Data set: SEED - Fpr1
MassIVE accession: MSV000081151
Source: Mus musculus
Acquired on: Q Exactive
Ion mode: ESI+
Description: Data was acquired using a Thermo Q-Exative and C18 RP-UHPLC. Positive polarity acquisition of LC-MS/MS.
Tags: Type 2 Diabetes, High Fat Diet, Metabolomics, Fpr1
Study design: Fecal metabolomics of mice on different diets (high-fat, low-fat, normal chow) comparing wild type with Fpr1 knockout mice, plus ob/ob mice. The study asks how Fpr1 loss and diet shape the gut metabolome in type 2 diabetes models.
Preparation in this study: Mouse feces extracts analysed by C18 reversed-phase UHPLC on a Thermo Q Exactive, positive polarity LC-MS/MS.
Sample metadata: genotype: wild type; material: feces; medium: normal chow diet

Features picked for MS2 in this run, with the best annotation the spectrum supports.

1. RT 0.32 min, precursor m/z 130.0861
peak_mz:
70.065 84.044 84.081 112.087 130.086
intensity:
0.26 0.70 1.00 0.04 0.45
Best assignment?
Likely formula C6H11NO2 ([M+H]+, ion C6H12NO2+). Class: Carboxylic acids and derivatives.
Chance of each structure for C6H11NO2 [M+H]+: Pipecolic acid, O=C(O)C1CCCCN1 34%; not listed 66%
Peaks: 70.065 C4H8N+; 84.044 C4H6NO+; 84.081 C5H10N+; 130.086 precursor

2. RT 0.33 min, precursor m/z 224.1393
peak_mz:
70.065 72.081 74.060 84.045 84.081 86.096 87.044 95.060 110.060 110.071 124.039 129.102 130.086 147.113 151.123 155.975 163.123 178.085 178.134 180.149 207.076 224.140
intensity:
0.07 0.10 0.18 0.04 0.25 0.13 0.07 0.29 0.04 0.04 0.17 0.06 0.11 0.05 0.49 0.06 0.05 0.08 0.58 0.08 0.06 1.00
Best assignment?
Likely formula C11H17N3O2 ([M+H]+, ion C11H18N3O2+).
Chance of each structure for C11H17N3O2 [M+H]+: CC(C)CC1NC(C(=O)O)Cc2[nH]cnc21 35%; 2-(cyclopentylamino)-3-(1H-imidazol-5-yl)propanoic acid, O=C(O)C(Cc1cnc[nH]1)NC1CCCC1 3%; CCCCC1NC(C(=O)O)Cc2[nH]cnc21 (in silico) 3%; not listed 59%
Peaks: 70.065 C4H8N+; 72.081 C4H10N+; 74.060 C3H8NO+; 84.045 C4H6NO+; 84.081 C5H10N+; 86.096 C5H12N+; 87.044 C4H7O2+; 95.060 C5H7N2+; 110.060 C6H8NO+; 110.071 C5H8N3+; 124.039 C6H6NO2+; 129.102 C6H13N2O+; 130.086 C6H12NO2+; 147.113 C6H15N2O2+; 151.123 C9H15N2+; 163.123 C10H15N2+; 178.134 C10H16N3+; 180.149 C10H18N3+; 224.140 precursor

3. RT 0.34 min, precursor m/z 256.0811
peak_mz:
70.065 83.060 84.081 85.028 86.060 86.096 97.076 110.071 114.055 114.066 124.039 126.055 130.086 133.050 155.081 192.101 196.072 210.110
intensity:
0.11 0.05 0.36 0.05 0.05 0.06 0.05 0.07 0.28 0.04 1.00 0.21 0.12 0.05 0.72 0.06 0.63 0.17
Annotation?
The ion is C11H14NO6+.
Chance of each structure: ribosylnicotinic acid, O=C([O-])c1ccc[n+](C2OC(CO)C(O)C2O)c1 as [M]+ 30%; O=C([O-])c1ccc[n+](C2OCC(O)C(O)C2O)c1 as [M+H]+ 4%; not listed 66%
Peaks: 70.065 C4H8N+; 84.081 C5H10N+; 85.028 C4H5O2+; 86.060 C4H8NO+; 114.055 C5H8NO2+; 124.039 C6H6NO2+; 126.055 C6H8NO2+; 133.050 C5H9O4+

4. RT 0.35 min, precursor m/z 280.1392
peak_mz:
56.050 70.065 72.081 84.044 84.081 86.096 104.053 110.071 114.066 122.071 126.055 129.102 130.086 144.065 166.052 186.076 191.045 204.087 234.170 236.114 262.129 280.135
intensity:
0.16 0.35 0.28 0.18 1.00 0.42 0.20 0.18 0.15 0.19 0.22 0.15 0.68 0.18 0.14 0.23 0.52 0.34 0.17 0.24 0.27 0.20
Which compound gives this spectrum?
Likely formula C11H21NO7 ([M+H]+, ion C11H22NO7+).
Peaks: 56.050 C3H6N+; 70.065 C4H8N+; 72.081 C4H10N+; 84.044 C4H6NO+; 84.081 C5H10N+; 86.096 C5H12N+; 126.055 C6H8NO2+; 130.086 C6H12NO2+; 144.065 C6H10NO3+; 186.076 C8H12NO4+; 204.087 C8H14NO5+; 262.129 C11H20NO6+

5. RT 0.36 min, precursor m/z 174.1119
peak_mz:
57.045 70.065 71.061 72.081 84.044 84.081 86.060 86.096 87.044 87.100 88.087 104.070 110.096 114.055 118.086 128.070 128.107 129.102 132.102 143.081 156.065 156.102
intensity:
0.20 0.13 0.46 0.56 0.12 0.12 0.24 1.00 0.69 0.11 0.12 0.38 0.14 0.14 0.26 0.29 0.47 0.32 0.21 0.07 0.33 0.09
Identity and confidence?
Likely formula C8H15NO3 ([M+H]+, ion C8H16NO3+). Class: Carboxylic acids and derivatives.
Chance of each structure for C8H15NO3 [M+H]+: N-acetyl-l-leucine, CC(=O)NC(CC(C)C)C(=O)O 19%; 3-methyl-2-(propanoylamino)butanoic acid, CCC(=O)NC(C(=O)O)C(C)C 5%; N-Acetyl-allo-isoleucine, CCC(C)C(NC(C)=O)C(=O)O 3%; not listed 73%
Peaks: 70.065 C4H8N+; 72.081 C4H10N+; 84.044 C4H6NO+; 84.081 C5H10N+; 86.060 C4H8NO+; 86.096 C5H12N+; 87.044 C4H7O2+; 104.070 C4H10NO2+; 110.096 C7H12N+; 114.055 C5H8NO2+; 118.086 C5H12NO2+; 128.070 C6H10NO2+; 128.107 C7H14NO+; 132.102 C6H14NO2+; 156.102 C8H14NO2+

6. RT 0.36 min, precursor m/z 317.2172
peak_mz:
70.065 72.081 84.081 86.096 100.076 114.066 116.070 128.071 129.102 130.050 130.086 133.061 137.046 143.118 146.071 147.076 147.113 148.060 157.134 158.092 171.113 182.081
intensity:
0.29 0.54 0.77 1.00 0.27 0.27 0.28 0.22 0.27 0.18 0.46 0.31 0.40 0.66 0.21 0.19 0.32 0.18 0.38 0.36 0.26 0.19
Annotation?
Likely formula C14H28N4O4 ([M+H]+, ion C14H29N4O4+).
Peaks: 70.065 C4H8N+; 72.081 C4H10N+; 84.081 C5H10N+; 86.096 C5H12N+; 100.076 C5H10NO+; 114.066 C4H8N3O+; 116.070 C5H10NO2+; 128.071 C6H10NO2+; 129.102 C6H13N2O+; 130.050 C5H8NO3+; 130.086 C6H12NO2+; 133.061 C4H9N2O3+; 137.046 C5H5N4O+; 143.118 C7H15N2O+; 146.071 C8H8N3+; 147.076 C5H11N2O3+; 147.113 C6H15N2O2+; 148.060 C5H10NO4+; 157.134 C8H17N2O+; 158.092 C6H12N3O2+; 171.113 C8H15N2O2+

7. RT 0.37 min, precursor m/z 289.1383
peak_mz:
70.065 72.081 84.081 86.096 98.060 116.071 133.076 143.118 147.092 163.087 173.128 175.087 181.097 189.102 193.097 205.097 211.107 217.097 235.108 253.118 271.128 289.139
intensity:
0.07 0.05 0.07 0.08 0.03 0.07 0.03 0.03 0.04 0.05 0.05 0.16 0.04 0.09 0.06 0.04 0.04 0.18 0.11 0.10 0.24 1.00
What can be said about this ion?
Likely formula C12H20N2O6 ([M+H]+, ion C12H21N2O6+). Class: Diazines.
Chance of each structure for C12H20N2O6 [M+H]+: 4-[6-(2,3,4-trihydroxybutyl)pyrazin-2-yl]butane-1,2,3-triol, OCC(O)C(O)Cc1cncc(CC(O)C(O)CO)n1 9%; 4-[5-(2,3,4-trihydroxybutyl)pyrazin-2-yl]butane-1,2,3-triol, OCC(O)C(O)Cc1cnc(CC(O)C(O)CO)cn1 (in silico) 8%; 1-[5-(3,4-dihydroxybutyl)pyrazin-2-yl]butane-1,2,3,4-tetrol, OCC(O)CCc1cnc(C(O)C(O)C(O)CO)cn1 4%; not listed 79%
Peaks: 70.065 C4H8N+; 72.081 C4H10N+; 84.081 C5H10N+; 86.096 C5H12N+; 98.060 C5H8NO+; 116.071 C5H10NO2+; 133.076 C8H9N2+; 143.118 C7H15N2O+; 147.092 C9H11N2+; 163.087 C9H11N2O+; 173.128 C8H17N2O2+; 175.087 C10H11N2O+; 181.097 C9H13N2O2+; 189.102 C11H13N2O+; 193.097 C10H13N2O2+; 205.097 C11H13N2O2+; 211.107 C10H15N2O3+; 217.097 C12H13N2O2+; 235.108 C12H15N2O3+; 253.118 C12H17N2O4+; 271.128 C12H19N2O5+; 289.139 precursor

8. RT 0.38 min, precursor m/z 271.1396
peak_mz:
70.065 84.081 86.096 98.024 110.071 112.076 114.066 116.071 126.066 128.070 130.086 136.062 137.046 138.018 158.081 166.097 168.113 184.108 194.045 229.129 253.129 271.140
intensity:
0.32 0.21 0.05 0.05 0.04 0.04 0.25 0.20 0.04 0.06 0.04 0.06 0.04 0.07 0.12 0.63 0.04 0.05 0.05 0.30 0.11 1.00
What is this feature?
Likely formula C11H18N4O4 ([M+H]+, ion C11H19N4O4+). Class: Carboxylic acids and derivatives.
Chance of each structure for C11H18N4O4 [M+H]+: CC(=O)NC(CCCN=C1NC(=O)C(C)N1)C(=O)O (in silico) 20%; not listed 80%
Peaks: 70.065 C4H8N+; 84.081 C5H10N+; 86.096 C5H12N+; 98.024 C4H4NO2+; 110.071 C5H8N3+; 112.076 C6H10NO+; 114.066 C4H8N3O+; 116.071 C5H10NO2+; 126.066 C5H8N3O+; 128.070 C6H10NO2+; 130.086 C6H12NO2+; 137.046 C5H5N4O+; 138.018 C6H4NO3+; 158.081 C7H12NO3+; 166.097 C8H12N3O+; 168.113 C8H14N3O+; 184.108 C8H14N3O2+; 229.129 C9H17N4O3+; 253.129 C11H17N4O3+; 271.140 precursor
